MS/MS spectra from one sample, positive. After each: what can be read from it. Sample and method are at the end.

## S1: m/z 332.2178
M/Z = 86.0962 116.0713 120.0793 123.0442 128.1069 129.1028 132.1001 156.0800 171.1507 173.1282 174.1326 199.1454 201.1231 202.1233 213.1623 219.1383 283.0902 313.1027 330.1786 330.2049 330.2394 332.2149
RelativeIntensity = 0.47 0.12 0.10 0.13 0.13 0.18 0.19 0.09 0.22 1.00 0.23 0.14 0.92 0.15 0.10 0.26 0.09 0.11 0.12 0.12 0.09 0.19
ion = [C5H12N+] [C5H10NO2+] - [C7H7O2+] [C7H14NO+] [C6H13N2O+] - [C11H10N+] - [C8H17N2O2+] - - [C9H17N2O3+] [C13H16NO+] - [C14H19O2+] - - - - - [C15H30N3O5+ precursor]
Likely formula C15H29N3O5 ([M+H]+, ion C15H30N3O5+). Likely class: Carboxylic acids and derivatives. RT = 151 s.
Possible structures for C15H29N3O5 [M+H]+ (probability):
- Ser-Leu-Leu, CC(C)CC(NC(=O)C(CC(C)C)NC(=O)C(N)CO)C(=O)O, p=0.23
- Ser-Leu-Ile, CCC(C)C(NC(=O)C(CC(C)C)NC(=O)C(N)CO)C(=O)O, p=0.09
- Ser-Ile-Leu, CCC(C)C(NC(=O)C(N)CO)C(=O)NC(CC(C)C)C(=O)O, p=0.07
- Ser-Ile-Ile, CCC(C)C(NC(=O)C(NC(=O)C(N)CO)C(C)CC)C(=O)O, p=0.05
- something else, p=0.56

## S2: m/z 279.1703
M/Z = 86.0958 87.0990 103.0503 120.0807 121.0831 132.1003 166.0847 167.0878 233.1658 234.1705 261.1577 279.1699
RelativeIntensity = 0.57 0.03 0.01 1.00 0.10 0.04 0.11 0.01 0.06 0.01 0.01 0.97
ion = [C5H12N+] - [C3H7N2O2+] [C8H10N+] - - - - [C14H21N2O+] - - [C15H23N2O3+ precursor]
H-Phe-Leu-OH, C15H22N2O3, [M+H]+, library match (level 2). SMILES C(=O)(O)C(CC(C)C)NC(=O)C(N)Cc1ccccc1 Alternative with the same formula: Phenylalanylisoleucine (CCC(C)C(NC(=O)C(N)Cc1ccccc1)C(=O)O). Class: Organic acids and derivatives / Carboxylic acids and derivatives. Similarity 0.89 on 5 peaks. RT = 152 s

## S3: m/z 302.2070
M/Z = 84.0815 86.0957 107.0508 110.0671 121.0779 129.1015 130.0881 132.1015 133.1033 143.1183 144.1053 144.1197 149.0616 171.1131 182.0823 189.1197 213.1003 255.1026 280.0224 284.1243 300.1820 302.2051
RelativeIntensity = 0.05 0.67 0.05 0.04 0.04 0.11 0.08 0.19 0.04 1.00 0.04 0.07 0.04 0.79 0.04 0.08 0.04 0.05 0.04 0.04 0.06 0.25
ion = [C5H10N+] [C5H12N+] - - - [C6H13N2O+] - [C6H14NO2+] - [C7H15N2O+] - - - [C8H15N2O2+] - - - - - - - [C14H28N3O4+ precursor]
Likely formula C14H27N3O4 ([M+H]+, ion C14H28N3O4+). RT = 152 s.
Possible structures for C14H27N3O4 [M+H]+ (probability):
- Gly-Leu-Ile, CCC(C)C(NC(=O)C(CC(C)C)NC(=O)CN)C(=O)O, p=0.07
- Gly-Leu-Leu, CC(C)CC(NC(=O)C(CC(C)C)NC(=O)CN)C(=O)O, p=0.05
- CC(C)CC(N)C(=O)NCC(=O)NC(CC(C)C)C(=O)O, p=0.04
- Gly-Ile-Leu, CCC(C)C(NC(=O)CN)C(=O)NC(CC(C)C)C(=O)O, p=0.04
- Gly-Ile-Ile, CCC(C)C(NC(=O)C(NC(=O)CN)C(C)CC)C(=O)O, p=0.04
- something else, p=0.76

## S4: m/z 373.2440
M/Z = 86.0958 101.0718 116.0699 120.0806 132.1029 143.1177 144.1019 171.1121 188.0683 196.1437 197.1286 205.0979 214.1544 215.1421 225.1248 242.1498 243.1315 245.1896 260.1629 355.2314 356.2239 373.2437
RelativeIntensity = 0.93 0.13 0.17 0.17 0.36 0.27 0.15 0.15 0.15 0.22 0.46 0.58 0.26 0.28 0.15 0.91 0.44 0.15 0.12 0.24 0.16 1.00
ion = [C5H12N+] [C4H9N2O+] [C5H10NO2+] [C8H10N+] [C6H14NO2+] [C7H15N2O+] [C7H14NO2+] [C8H15N2O2+] - [C10H18N3O+] [C10H17N2O2+] [C11H13N2O2+] [C10H20N3O2+] [C15H19O+] - [C11H20N3O3+] - [C15H23N3+•] - - - [C17H33N4O5+ precursor]
Likely formula C17H32N4O5 ([M+H]+, ion C17H33N4O5+). RT = 152 s

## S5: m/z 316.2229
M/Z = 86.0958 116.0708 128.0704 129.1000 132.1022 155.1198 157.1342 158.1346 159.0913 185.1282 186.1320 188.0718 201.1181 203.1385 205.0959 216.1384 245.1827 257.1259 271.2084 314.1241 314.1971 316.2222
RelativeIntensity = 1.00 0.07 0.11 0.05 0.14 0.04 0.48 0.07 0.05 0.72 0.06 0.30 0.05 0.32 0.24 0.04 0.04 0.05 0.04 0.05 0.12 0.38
ion = [C5H12N+] [C5H10NO2+] [C6H10NO2+] - [C6H14NO2+] - [C8H17N2O+] - [C10H11N2+] [C9H17N2O2+] - - - [C9H19N2O3+] - [C14H18NO+] - - - - - [C15H30N3O4+ precursor]
Likely formula C15H29N3O4 ([M+H]+, ion C15H30N3O4+). RT = 153 s

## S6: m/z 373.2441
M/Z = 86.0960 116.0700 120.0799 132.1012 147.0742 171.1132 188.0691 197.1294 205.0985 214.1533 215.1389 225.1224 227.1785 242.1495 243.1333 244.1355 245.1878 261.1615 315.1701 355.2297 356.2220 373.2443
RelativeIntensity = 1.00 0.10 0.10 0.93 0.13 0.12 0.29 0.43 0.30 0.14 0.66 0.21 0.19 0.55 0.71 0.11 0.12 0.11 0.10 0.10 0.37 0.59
ion = [C5H12N+] [C5H10NO2+] [C8H10N+] [C6H14NO2+] - [C8H15N2O2+] [C9H8N4O+•] [C10H17N2O2+] - - [C10H19N2O3+] [C11H17N2O3+] - [C11H20N3O3+] [C11H19N2O4+] - [C15H23N3+•] - - - - [C17H33N4O5+ precursor]
Likely formula C17H32N4O5 ([M+H]+, ion C17H33N4O5+). RT = 154 s

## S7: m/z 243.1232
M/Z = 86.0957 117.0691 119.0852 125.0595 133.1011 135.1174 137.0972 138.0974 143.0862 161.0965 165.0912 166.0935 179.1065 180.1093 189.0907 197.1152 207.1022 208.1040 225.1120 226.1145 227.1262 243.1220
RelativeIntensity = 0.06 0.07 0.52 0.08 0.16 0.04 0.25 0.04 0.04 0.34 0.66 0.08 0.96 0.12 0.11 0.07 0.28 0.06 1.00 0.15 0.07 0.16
ion = - [C9H9+] [C9H11+] [C7H9O2+] [C10H13+] - - - - [C11H13O+] [C10H13O2+] - [C11H15O2+] - [C12H13O2+] - [C12H15O3+] - [C12H17O4+] - - [C12H19O5+ precursor]
Likely formula C12H18O5 ([M+H]+, ion C12H19O5+). RT = 154 s.
Possible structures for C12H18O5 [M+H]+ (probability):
- O=C(O)CCC12CCCCC1(O)OC(=O)CC2, p=0.10
- O=C(O)CCC1(CCC(=O)O)CCCCC1=O, p=0.09
- O=C(O)CCCCC1C(=O)CCC1CC(=O)O (in silico), p=0.07
- CC1CCC(CC(=O)O)C(CCC(=O)O)C1=O, p=0.05
- 3-[3-(2-carboxyethyl)-2-oxocyclohexyl]propanoic acid, O=C(O)CCC1CCCC(CCC(=O)O)C1=O, p=0.04
- something else, p=0.65

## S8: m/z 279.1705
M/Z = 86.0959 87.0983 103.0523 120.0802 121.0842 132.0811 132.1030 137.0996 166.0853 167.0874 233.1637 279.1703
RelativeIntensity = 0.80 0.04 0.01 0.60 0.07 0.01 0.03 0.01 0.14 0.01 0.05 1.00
ion = [C5H12N+] - - [C8H10N+] - - - - - - - [C15H23N2O3+ precursor]
H-Leu-Phe-OH, C15H22N2O3, [M+H]+, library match (level 2). SMILES CC(C)CC(N)C(=O)NC(Cc1ccccc1)C(=O)O Could also be H-Phe-Leu-OH (CC(C)CC(NC(=O)C(N)Cc1ccccc1)C(=O)O). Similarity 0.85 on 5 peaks. RT = 154 s

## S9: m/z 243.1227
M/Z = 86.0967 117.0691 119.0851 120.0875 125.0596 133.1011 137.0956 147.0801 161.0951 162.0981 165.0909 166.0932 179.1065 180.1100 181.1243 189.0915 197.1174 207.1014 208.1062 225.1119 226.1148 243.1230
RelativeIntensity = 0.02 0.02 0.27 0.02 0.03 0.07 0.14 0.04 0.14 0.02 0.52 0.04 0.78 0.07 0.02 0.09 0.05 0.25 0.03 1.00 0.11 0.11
ion = - - [C9H11+] - - [C10H13+] [C9H13O+] - - - [C10H13O2+] - [C11H15O2+] - - [C12H13O2+] [C11H17O3+] [C12H15O3+] - [C12H17O4+] - [C12H19O5+ precursor]
Likely formula C12H18O5 ([M+H]+, ion C12H19O5+). RT = 155 s.
Possible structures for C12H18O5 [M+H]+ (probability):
- O=C(O)CCC12CCCCC1(O)OC(=O)CC2, p=0.10
- O=C(O)CCC1(CCC(=O)O)CCCCC1=O, p=0.09
- O=C(O)CCCCC1C(=O)CCC1CC(=O)O (in silico), p=0.07
- CC1CCC(CC(=O)O)C(CCC(=O)O)C1=O, p=0.05
- 3-[3-(2-carboxyethyl)-2-oxocyclohexyl]propanoic acid, O=C(O)CCC1CCCC(CCC(=O)O)C1=O, p=0.04
- something else, p=0.65

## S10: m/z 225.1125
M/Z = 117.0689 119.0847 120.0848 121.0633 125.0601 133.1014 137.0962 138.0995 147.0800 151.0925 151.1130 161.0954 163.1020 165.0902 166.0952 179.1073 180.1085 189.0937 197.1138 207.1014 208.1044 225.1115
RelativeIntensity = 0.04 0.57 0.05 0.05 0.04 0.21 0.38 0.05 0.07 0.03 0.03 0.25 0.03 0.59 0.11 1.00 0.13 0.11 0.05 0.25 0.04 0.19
ion = - [C9H11+] - - [C7H9O2+] [C10H13+] [C9H13O+] - [C10H11O+] - - [C11H13O+] - [C10H13O2+] - [C11H15O2+] - - - [C12H15O3+] - [C12H17O4+ precursor]
Ion formula C12H17O4+; adduct and structure open. RT = 156 s

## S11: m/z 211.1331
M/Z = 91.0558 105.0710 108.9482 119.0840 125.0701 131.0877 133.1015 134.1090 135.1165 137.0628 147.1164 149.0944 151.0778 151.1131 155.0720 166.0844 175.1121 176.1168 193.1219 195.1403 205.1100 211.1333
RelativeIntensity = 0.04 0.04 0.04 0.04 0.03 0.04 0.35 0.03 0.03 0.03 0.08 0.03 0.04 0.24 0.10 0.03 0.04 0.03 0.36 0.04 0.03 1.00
ion = - - - - - - [C10H13+] - [C10H15+] - [C11H15+] - - - - - [C12H15O+] - [C12H17O2+] - - [C12H19O3+ precursor]
Ion formula C12H19O3+; adduct and structure open. RT = 156 s.
Possible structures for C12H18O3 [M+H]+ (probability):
- Jasmonic acid, CCC=CCC1C(=O)CCC1CC(=O)O, p=0.25
- Botryosphaerinone, CCC=CCC1CC(=O)CC1CC(=O)O, p=0.04
- something else, p=0.71

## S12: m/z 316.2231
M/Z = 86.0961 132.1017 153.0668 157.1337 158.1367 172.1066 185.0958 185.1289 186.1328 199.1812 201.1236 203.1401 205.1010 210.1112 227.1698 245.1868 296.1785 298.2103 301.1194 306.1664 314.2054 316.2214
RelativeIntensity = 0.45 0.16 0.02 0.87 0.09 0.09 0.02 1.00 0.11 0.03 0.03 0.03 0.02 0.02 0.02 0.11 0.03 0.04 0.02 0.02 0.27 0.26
ion = [C5H12N+] [C6H14NO2+] - [C8H17N2O+] - - - [C9H17N2O2+] - - - - - - - [C12H25N2O3+] - - - - - [C15H30N3O4+ precursor]
Likely formula C15H29N3O4 ([M+H]+, ion C15H30N3O4+). RT = 157 s.
Possible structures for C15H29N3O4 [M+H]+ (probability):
- Ala-Leu-Leu, CC(C)CC(NC(=O)C(CC(C)C)NC(=O)C(C)N)C(=O)O, p=0.06
- Ala-Ile-Ile, CCC(C)C(NC(=O)C(NC(=O)C(C)N)C(C)CC)C(=O)O, p=0.04
- Ala-Leu-Ile, CCC(C)C(NC(=O)C(CC(C)C)NC(=O)C(C)N)C(=O)O, p=0.03
- Ala-Ile-Leu, CCC(C)C(NC(=O)C(C)N)C(=O)NC(CC(C)C)C(=O)O, p=0.03
- something else, p=0.84

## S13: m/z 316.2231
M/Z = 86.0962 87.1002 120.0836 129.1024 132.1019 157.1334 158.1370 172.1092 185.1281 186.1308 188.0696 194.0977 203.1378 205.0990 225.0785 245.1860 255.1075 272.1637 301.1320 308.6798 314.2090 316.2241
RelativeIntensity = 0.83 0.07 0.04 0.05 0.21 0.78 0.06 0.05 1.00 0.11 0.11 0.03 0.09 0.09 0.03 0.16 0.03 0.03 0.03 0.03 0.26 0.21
ion = [C5H12N+] - - [C6H13N2O+] [C6H14NO2+] [C8H17N2O+] - - [C9H17N2O2+] - - - - - - [C12H25N2O3+] - - - - - [C15H30N3O4+ precursor]
Likely formula C15H29N3O4 ([M+H]+, ion C15H30N3O4+). RT = 158 s.
Possible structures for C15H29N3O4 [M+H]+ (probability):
- Ala-Leu-Leu, CC(C)CC(NC(=O)C(CC(C)C)NC(=O)C(C)N)C(=O)O, p=0.06
- Ala-Ile-Ile, CCC(C)C(NC(=O)C(NC(=O)C(C)N)C(C)CC)C(=O)O, p=0.04
- Ala-Leu-Ile, CCC(C)C(NC(=O)C(CC(C)C)NC(=O)C(C)N)C(=O)O, p=0.03
- Ala-Ile-Leu, CCC(C)C(NC(=O)C(C)N)C(=O)NC(CC(C)C)C(=O)O, p=0.03
- something else, p=0.84

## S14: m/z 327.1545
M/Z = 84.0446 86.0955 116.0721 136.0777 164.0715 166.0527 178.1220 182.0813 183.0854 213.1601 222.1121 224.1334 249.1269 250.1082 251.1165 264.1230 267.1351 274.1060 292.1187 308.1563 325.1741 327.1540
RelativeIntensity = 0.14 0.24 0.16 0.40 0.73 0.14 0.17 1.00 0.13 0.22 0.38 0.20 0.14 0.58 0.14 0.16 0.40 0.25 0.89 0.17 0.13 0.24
ion = [C4H6NO+] [C5H12N+] - - [C9H10NO2+] [C11H6N2+•] [C11H16NO+] [C9H12NO3+] - [C11H21N2O2+] [C12H16NO3+] - - [C13H16NO4+] [C13H17NO4+•] [C14H18NO4+] [C13H19N2O4+] [C15H16NO4+] [C15H18NO5+] - - [C15H23N2O6+ precursor]
Ion formula C15H23N2O6+; adduct and structure open. RT = 160 s

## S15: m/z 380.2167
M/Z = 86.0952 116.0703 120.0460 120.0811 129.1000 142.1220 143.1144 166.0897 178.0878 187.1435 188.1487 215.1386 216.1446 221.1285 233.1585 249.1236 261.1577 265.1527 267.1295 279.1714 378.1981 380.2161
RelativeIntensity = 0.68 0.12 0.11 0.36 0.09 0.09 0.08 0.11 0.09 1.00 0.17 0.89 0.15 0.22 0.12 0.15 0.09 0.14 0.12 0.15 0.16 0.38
ion = - [C5H10NO2+] - [C8H10N+] - [C8H16NO+] - - - [C9H19N2O2+] - [C10H19N2O3+] - [C12H17N2O2+] - [C13H17N2O3+] - - - [C15H23N2O3+] - [C19H30N3O5+ precursor]
Likely formula C19H29N3O5 ([M+H]+, ion C19H30N3O5+). RT = 169 s

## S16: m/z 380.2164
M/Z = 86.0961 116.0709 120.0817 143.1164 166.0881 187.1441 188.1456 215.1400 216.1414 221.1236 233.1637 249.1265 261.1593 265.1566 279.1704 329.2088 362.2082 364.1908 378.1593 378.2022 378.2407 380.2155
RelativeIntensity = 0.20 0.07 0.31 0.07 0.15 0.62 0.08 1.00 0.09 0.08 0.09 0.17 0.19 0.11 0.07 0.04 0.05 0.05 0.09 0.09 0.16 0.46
ion = [C5H12N+] [C5H10NO2+] [C8H10N+] - - [C9H19N2O2+] - [C10H19N2O3+] - - [C14H21N2O+] - [C15H21N2O2+] [C17H19N3+•] [C15H23N2O3+] - [C19H28N3O4+] - - - - [C19H30N3O5+ precursor]
Likely formula C19H29N3O5 ([M+H]+, ion C19H30N3O5+). RT = 170 s

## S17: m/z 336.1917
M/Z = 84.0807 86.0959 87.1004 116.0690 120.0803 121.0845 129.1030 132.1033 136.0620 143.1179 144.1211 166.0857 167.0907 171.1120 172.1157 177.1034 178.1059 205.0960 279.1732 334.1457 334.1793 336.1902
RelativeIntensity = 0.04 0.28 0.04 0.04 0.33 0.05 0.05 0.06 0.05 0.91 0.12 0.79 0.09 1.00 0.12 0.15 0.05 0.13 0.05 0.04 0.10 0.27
ion = [C5H10N+] [C5H12N+] - - [C8H10N+] - [C6H13N2O+] - - [C7H15N2O+] - [C9H12NO2+] - [C8H15N2O2+] - - - - - - - [C17H26N3O4+ precursor]
Likely formula C17H25N3O4 ([M+H]+, ion C17H26N3O4+). RT = 174 s.
Possible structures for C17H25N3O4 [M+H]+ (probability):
- Gly-Leu-Phe, CC(C)CC(NC(=O)CN)C(=O)NC(Cc1ccccc1)C(=O)O, p=0.20
- Leu-Gly-Phe, CC(C)CC(N)C(=O)NCC(=O)NC(Cc1ccccc1)C(=O)O, p=0.05
- Val-Ala-Phe, CC(NC(=O)C(N)C(C)C)C(=O)NC(Cc1ccccc1)C(=O)O, p=0.04
- something else, p=0.71

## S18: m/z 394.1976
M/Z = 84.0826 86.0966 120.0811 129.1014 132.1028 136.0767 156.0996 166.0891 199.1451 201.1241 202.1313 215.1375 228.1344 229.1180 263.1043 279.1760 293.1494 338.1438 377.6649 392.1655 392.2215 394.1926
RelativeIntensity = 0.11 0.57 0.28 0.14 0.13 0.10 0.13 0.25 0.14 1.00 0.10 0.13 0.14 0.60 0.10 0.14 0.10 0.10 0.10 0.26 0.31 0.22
ion = - [C5H12N+] [C8H10N+] [C6H13N2O+] [C6H14NO2+] [C8H10NO+] - - [C10H19N2O2+] [C9H17N2O3+] - - [C10H18N3O3+] [C10H17N2O4+] - - [C15H21N2O4+] - - - - -
Likely formula C19H27N3O6 ([M+H]+, ion C19H28N3O6+). RT = 177 s.
Possible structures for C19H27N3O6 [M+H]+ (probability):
- Glu-Val-Phe, CC(C)C(NC(=O)C(N)CCC(=O)O)C(=O)NC(Cc1ccccc1)C(=O)O, p=0.09
- Asp-Ile-Phe, CCC(C)C(NC(=O)C(N)CC(=O)O)C(=O)NC(Cc1ccccc1)C(=O)O, p=0.09
- Leu-Asp-Phe, CC(C)CC(N)C(=O)NC(CC(=O)O)C(=O)NC(Cc1ccccc1)C(=O)O, p=0.09
- Asp-Leu-Phe, CC(C)CC(NC(=O)C(N)CC(=O)O)C(=O)NC(Cc1ccccc1)C(=O)O, p=0.07
- something else, p=0.66

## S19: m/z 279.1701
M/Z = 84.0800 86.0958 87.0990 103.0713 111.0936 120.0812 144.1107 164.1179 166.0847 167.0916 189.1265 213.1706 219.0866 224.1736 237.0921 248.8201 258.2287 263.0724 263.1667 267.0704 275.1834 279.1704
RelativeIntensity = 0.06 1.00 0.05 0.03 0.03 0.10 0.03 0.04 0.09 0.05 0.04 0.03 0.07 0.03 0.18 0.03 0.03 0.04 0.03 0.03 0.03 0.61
ion = [C5H10N+] [C5H12N+] - - - [C8H10N+] - - - - - - - - - - - - - - - [C15H23N2O3+ precursor]
Likely formula C15H22N2O3 ([M+H]+, ion C15H23N2O3+). Likely class: Carboxylic acids and derivatives. RT = 185 s.
Possible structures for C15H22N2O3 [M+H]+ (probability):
- H-Leu-Phe-OH, CC(C)CC(N)C(=O)NC(Cc1ccccc1)C(=O)O, p=0.19
- H-Ile-Phe, CCC(C)C(N)C(=O)NC(Cc1ccccc1)C(=O)O, p=0.09
- tolycaine, CCN(CC)CC(=O)Nc1c(C)cccc1C(=O)OC, p=0.03
- something else, p=0.69

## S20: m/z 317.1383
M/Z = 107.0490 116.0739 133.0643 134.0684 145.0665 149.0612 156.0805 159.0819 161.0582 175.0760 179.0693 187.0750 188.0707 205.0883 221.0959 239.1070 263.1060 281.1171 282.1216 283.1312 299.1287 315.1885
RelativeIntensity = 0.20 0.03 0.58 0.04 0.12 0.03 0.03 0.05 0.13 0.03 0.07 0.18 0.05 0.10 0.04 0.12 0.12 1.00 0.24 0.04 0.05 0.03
ion = [C7H7O+] - [C9H9O+] - - - - - - - - [C12H11O2+] - - - [C16H15O2+] [C18H15O2+] [C18H17O3+] - - [C18H19O4+] -
Likely formula C18H20O5 ([M+H]+, ion C18H21O5+). RT = 188 s

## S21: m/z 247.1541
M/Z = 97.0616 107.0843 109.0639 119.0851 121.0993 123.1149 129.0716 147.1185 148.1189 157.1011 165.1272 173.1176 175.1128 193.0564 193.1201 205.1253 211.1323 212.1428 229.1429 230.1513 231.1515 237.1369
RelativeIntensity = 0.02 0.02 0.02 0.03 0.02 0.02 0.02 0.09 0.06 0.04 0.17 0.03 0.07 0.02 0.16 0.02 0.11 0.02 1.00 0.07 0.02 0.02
ion = - - - - - - - - - [C12H13+] [C11H17O+] - - - - - [C12H19O3+] - [C12H21O4+] - - -
Likely formula C12H22O5 ([M+H]+, ion C12H23O5+). RT = 198 s.
Possible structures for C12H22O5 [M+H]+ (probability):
- 3-hydroxydodecanedioic acid, O=C(O)CCCCCCCCC(O)CC(=O)O, p=0.30
- 6-hydroxydodecanedioic acid, O=C(O)CCCCCC(O)CCCCC(=O)O, p=0.05
- 5-hydroxydodecanedioic acid, O=C(O)CCCCCCC(O)CCCC(=O)O, p=0.05
- 4-hydroxydodecanedioic acid, O=C(O)CCCCCCCC(O)CCC(=O)O (in silico), p=0.05
- something else, p=0.55

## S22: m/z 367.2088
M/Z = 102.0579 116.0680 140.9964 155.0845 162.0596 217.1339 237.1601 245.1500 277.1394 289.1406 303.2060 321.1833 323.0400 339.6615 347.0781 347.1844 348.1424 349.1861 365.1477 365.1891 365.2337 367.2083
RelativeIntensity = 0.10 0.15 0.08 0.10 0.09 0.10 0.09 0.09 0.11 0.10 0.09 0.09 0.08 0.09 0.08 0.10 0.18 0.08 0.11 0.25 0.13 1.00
Not annotated. RT = 216 s

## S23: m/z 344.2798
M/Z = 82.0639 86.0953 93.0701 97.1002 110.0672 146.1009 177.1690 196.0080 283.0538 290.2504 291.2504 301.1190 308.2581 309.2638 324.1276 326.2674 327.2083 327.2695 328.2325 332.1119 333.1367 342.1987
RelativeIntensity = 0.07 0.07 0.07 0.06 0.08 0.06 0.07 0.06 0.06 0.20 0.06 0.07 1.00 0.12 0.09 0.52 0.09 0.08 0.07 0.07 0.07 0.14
ion = - - [C7H9+] - - - - - - - - - [C19H34NO2+] - - [C19H36NO3+] - - - - - -
Ion formula C19H38NO4+; adduct and structure open. RT = 241 s

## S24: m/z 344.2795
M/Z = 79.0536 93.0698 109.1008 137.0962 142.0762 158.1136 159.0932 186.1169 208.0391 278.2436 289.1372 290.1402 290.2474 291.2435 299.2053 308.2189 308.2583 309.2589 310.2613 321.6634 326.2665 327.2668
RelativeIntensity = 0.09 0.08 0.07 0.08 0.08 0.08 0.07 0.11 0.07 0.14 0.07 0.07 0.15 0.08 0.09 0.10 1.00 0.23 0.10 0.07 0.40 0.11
ion = [C6H7+] [C7H9+] [C8H13+] [C9H13O+] - - - - - - - - [C19H32NO+] - - - [C19H34NO2+] - - - - -
Ion formula C19H38NO4+; adduct and structure open. RT = 243 s

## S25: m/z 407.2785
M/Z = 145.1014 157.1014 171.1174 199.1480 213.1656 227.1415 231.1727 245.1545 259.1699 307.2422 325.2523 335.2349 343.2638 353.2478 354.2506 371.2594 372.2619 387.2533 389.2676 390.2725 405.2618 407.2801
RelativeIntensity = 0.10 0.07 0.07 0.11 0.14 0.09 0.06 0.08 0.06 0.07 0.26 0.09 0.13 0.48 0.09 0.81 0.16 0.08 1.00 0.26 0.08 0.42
ion = [C11H13+] [C12H13+] [C13H15+] [C15H19+] - - - [C16H21O2+] [C17H23O2+] [C23H31+] [C23H33O+] - [C23H35O2+] [C24H33O2+] - [C24H35O3+] - - [C24H37O4+] - - [C24H39O5+ precursor]
Level 3: C24H38O5 | [M+H]+ | 3-alpha-7-beta-12-keto or isomer | C1CC2C3C(O)CC4CC(O)CCC4(C)C3CC(=O)C2(C)C1C(C)CCC(=O)O. Class: Lipids and lipid-like molecules / Steroids and steroid derivatives. RT = 268 s

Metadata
Organism or sample type: Mus musculus
Instrument: maXis
Strain: FVB
Extract: ethanol-water (9:1)
Material: feces
Antibiotics: none
Time: 2-3 months
Treatment: normal chow diet
Method: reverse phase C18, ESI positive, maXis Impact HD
Health: TGFbrko
Project: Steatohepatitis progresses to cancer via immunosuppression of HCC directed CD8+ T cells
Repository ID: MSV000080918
